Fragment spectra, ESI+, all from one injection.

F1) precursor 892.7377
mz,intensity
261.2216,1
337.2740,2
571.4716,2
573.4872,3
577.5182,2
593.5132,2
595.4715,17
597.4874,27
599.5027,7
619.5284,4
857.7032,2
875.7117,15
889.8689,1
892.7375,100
Assigned ions: 875.7117 C57H95O6+, 599.5027 C39H67O4+, 597.4874 C39H65O4+, 595.4715 C39H63O4+. triacylglycerol; TG 54:8; C57H94O6; [M+NH4]+. Only the total of carbons and double bonds is known. Eluted at 9.7 min.

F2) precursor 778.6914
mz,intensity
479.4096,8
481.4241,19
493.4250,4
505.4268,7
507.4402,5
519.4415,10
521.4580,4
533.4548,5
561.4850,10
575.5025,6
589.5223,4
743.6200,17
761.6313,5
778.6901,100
Level 3: TG 45:2 | C48H88O6 | [M+NH4]+. Only the total of carbons and double bonds is known. Eluted at 9.8 min.

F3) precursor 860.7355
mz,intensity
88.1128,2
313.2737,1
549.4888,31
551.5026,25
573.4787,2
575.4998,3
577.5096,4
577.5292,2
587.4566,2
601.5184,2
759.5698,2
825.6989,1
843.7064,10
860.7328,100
Fragments: 843.7064 C53H95O7+, 825.6989 C53H93O6+, 601.5184 C39H69O4+, 551.5026 C35H67O4+, 549.4888 C35H65O4+, 313.2737 C19H37O3+. C53H98NO7+; most likely C53H94O7 as [M+NH4]+. No structure assigned. (p = 0.97). Eluted at 9.8 min.

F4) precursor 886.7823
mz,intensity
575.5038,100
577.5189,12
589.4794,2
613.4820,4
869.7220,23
Peaks explained: 577.5189 C37H69O4+, 575.5038 C37H67O4+. C56H104NO6+; most likely C56H100O6 as [M+NH4]+. No structure assigned. Likely class: Glycerolipids. (p = 0.99). Eluted at 9.8 min.

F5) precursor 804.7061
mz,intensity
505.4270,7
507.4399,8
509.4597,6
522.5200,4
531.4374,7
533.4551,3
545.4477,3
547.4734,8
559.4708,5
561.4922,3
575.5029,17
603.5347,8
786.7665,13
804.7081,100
Assigned ions: 603.5347 C39H71O4+, 575.5029 C37H67O4+, 507.4399 C32H59O4+. Composition C50H94NO6+; not identified further. (p = 0.99). Eluted at 9.9 min.

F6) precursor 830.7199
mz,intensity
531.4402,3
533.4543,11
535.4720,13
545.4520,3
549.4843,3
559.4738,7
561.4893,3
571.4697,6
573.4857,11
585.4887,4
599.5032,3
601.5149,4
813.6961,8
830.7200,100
Peaks explained: 573.4857 C37H65O4+, 535.4720 C34H63O4+, 533.4543 C34H61O4+. [M+NH4]+ of TG 49:4, C52H92O6 (rule-based lipid annotation). Sum composition; the individual chains are not resolved. Eluted at 9.9 min.

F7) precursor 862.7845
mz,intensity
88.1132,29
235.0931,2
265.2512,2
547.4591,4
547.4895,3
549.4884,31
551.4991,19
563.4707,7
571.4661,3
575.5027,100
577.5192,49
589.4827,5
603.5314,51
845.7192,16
Fragments: 577.5192 C37H69O4+, 575.5027 C37H67O4+, 563.4707 C35H63O5+, 549.4884 C35H65O4+. Composition C54H104NO6+; not identified further. Likely class: Glycerolipids. (p = 0.98). Eluted at 9.9 min.

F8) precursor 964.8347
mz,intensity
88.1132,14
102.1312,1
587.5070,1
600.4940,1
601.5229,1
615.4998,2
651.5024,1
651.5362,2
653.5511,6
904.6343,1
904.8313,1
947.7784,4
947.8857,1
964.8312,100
Fragment formulas: 653.5511 C43H73O4+, 651.5362 C43H71O4+. Composition C62H110NO6+; not identified further. (p = 0.90). Eluted at 9.9 min.

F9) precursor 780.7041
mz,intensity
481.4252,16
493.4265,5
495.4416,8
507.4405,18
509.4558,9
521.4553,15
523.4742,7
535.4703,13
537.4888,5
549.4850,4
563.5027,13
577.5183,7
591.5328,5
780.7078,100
Main product ions: 521.4553 C33H61O4+, 507.4405 C32H59O4+, 481.4252 C30H57O4+. triacylglycerol; TG 45:1; C48H90O6; [M+NH4]+. Eluted at 10.0 min.

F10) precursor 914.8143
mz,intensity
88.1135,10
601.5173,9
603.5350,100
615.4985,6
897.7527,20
Fragment formulas: 603.5350 C39H71O4+, 601.5173 C39H69O4+. C58H108NO6+; most likely C58H104O6 as [M+NH4]+. No structure assigned. (p = 0.99). Eluted at 10.0 min.

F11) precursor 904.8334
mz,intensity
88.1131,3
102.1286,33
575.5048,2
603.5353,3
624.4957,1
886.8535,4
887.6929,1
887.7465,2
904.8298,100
Assigned ions: 603.5353 C39H71O4+, 575.5048 C37H67O4+. Composition C57H110NO6+; not identified further. (p = 0.95). Eluted at 10.2 min.

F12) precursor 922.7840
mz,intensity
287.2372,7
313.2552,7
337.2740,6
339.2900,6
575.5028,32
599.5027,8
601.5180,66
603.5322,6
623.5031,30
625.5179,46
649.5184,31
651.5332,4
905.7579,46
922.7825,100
Assigned ions: 905.7579 C59H101O6+, 601.5180 C39H69O4+. [M+NH4]+ of TG 56:7, C59H100O6 (rule-based lipid annotation). Eluted at 10.2 min.

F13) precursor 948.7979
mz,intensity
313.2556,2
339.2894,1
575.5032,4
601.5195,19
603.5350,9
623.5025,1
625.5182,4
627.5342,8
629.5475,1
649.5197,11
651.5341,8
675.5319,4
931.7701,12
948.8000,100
Peaks explained: 931.7701 C61H103O6+, 649.5197 C43H69O4+, 603.5350 C39H71O4+, 601.5195 C39H69O4+. triacylglycerol; TG 58:8; C61H102O6; [M+NH4]+. Sum composition; the individual chains are not resolved. Eluted at 10.3 min.

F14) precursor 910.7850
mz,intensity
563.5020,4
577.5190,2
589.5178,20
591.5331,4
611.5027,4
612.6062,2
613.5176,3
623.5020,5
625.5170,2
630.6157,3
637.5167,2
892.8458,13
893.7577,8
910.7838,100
Fragment formulas: 893.7577 C58H101O6+, 623.5020 C41H67O4+, 611.5027 C40H67O4+, 591.5331 C38H71O4+, 589.5178 C38H69O4+, 563.5020 C36H67O4+. triacylglycerol; TG 55:6; C58H100O6; [M+NH4]+. Only the total of carbons and double bonds is known. Eluted at 10.3 min.

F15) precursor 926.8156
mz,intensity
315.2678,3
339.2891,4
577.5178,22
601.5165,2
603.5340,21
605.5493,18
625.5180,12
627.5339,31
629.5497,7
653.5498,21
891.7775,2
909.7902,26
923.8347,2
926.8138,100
Main product ions: 909.7902 C59H105O6+, 627.5339 C41H71O4+. triacylglycerol; TG 56:5; C59H104O6; [M+NH4]+. Eluted at 10.6 min.

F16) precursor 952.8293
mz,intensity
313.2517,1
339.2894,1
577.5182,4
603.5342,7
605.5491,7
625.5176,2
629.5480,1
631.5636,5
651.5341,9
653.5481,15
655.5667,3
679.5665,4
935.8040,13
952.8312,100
Level 3: TG 58:6 | C61H106O6 | [M+NH4]+. Eluted at 10.6 min.

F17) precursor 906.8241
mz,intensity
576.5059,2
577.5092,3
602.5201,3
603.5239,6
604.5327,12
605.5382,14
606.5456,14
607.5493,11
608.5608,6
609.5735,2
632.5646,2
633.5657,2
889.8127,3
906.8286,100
No confident match or formula. Eluted at 10.7 min.

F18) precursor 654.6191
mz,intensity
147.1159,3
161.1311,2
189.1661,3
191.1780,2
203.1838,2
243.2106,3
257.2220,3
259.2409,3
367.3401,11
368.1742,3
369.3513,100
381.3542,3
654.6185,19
[M+NH4]+ of CE 17:1, C44H76O2 (rule-based lipid annotation). Eluted at 10.9 min.

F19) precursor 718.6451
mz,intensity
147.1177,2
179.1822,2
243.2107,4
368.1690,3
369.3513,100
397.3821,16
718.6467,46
Peaks explained: 397.3821 C29H49+, 369.3513 C27H45+. Lipid: CE 22:4 (C49H80O2, [M+NH4]+). Eluted at 10.9 min.

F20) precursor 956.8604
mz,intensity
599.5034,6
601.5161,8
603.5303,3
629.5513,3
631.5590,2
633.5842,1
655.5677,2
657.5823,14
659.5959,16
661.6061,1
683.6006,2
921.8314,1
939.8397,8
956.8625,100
Fragments: 939.8397 C61H111O6+, 659.5959 C43H79O4+, 657.5823 C43H77O4+, 601.5161 C39H69O4+. Level 3: TG 58:4 | C61H110O6 | [M+NH4]+. Only the total of carbons and double bonds is known. Eluted at 10.9 min.

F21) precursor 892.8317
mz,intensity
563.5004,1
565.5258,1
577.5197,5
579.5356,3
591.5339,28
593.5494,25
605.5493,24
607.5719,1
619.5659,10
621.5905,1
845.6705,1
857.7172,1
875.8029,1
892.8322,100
Lipid: TG 53:1 (C56H106O6, [M+NH4]+). Eluted at 11.0 min.

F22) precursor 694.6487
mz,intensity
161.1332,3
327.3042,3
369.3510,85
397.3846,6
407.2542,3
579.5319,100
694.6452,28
Main product ions: 397.3846 C29H49+, 369.3510 C27H45+. cholesteryl ester; CE 20:2; C47H80O2; [M+NH4]+. Double-bond position and branching are not determined. Eluted at 11.1 min.

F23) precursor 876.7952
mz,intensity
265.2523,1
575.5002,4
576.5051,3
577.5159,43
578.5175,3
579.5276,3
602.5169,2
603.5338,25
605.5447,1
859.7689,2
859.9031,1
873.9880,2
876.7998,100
Fragment formulas: 603.5338 C39H71O4+, 577.5159 C37H69O4+. C55H106NO6+; most likely C55H102O6 as [M+NH4]+. No structure assigned. (p = 1.00). Eluted at 11.4 min.

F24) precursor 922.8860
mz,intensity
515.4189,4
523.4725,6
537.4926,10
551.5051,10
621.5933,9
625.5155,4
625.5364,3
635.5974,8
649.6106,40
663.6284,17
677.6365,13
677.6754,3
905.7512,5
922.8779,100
Assigned ions: 663.6284 C43H83O4+, 649.6106 C42H81O4+, 635.5974 C41H79O4+, 551.5051 C35H67O4+, 523.4725 C33H63O4+. Composition C58H116NO6+; not identified further. Likely class: Glycerolipids. (p = 1.00). Eluted at 11.4 min.

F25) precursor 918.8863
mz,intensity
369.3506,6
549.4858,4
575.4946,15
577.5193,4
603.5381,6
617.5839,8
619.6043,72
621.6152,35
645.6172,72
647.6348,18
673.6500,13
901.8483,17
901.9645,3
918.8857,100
Peaks explained: 647.6348 C43H83O3+, 645.6172 C43H81O3+, 621.6152 C41H81O3+, 619.6043 C41H79O3+. Composition C59H116NO5+; not identified further. Likely class: Glycerolipids. (p = 0.99). Eluted at 11.5 min.

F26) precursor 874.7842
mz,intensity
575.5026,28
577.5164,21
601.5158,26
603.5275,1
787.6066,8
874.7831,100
triacylglycerol; TG 52:3; C55H100O6; [M+NH4]+. Only the total of carbons and double bonds is known. Eluted at 14.0 min.

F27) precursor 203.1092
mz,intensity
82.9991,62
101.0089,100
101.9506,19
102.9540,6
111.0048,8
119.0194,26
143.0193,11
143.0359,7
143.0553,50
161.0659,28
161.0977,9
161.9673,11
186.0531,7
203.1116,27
No confident match or formula. Eluted at 14.6 min.

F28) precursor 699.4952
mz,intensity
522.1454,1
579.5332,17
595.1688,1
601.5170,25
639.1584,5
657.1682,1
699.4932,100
Main product ions: 601.5170 C37H70NaO4+, 579.5332 C35H72NaO4+. C37H73NaO8P+; most likely C37H73O8P as [M+Na]+. No structure assigned. (p = 0.98). Eluted at 15.8 min.

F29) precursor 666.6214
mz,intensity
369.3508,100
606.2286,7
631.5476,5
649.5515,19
C45H80NO2+; most likely C45H76O2 as [M+NH4]+. No structure assigned. Likely class: Steroids and steroid derivatives. (p = 0.96). Eluted at 17.2 min.

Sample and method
Method: reversed phase LC-QTOF
Run type: pooled QC
Study: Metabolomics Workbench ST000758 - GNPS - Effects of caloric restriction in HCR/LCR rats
